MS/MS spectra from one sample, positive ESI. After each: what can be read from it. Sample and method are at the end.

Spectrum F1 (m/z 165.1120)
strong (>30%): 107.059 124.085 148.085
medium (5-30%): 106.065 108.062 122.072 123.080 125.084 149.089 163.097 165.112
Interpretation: The ion is C8H13N4+. Confidence 1.00. Retention time: 12.1 min.
Fragment ions: m/z 165.112 C8H13N4+ (precursor) | m/z 125.084 C5H9N4+ (C3H4 lost) | m/z 124.085 C6H10N3+ (C2H3N lost) | m/z 122.072 C6H8N3+ (C2H5N lost) | m/z 107.059 C6H7N2+ (C2H6N2 lost) | m/z 106.065 C7H8N+ (CH5N3 lost)

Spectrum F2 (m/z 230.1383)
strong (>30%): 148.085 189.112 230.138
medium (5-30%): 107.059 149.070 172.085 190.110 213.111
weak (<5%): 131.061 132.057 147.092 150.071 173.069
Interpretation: The ion is C12H16N5+. Class: Diazines. Confidence 1.00. Retention time: 12.1 min.
Fragment ions: m/z 230.138 C12H16N5+ (precursor) | m/z 213.111 C12H13N4+ (NH3 lost) | m/z 190.110 C9H12N5+ (C3H4 lost) | m/z 189.112 C10H13N4+ (C2H3N lost) | m/z 172.085 C10H10N3+ (C2H6N2 lost) | m/z 148.085 C8H10N3+ (C4H6N2 lost) | m/z 147.092 C9H11N2+ (C3H5N3 lost) | m/z 132.057 C7H6N3+ (C5H10N2 lost) | m/z 131.061 C8H7N2+ (C4H9N3 lost) | m/z 107.059 C6H7N2+

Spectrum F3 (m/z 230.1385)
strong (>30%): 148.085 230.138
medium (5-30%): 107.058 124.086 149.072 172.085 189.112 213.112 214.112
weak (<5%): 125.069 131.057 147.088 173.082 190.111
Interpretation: The ion is C12H16N5+. Confidence 1.00. Retention time: 12.2 min.
Fragment ions: m/z 230.138 C12H16N5+ (precursor) | m/z 213.112 C12H13N4+ (NH3 lost) | m/z 189.112 C10H13N4+ (C2H3N lost) | m/z 173.082 C9H9N4+ (C3H7N lost) | m/z 172.085 C10H10N3+ (C2H6N2 lost) | m/z 148.085 C8H10N3+ (C4H6N2 lost) | m/z 124.086 C6H10N3+

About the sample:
Run details: run type: blank
Project: 3D Nightshades Soils, Blanks, Standards
MassIVE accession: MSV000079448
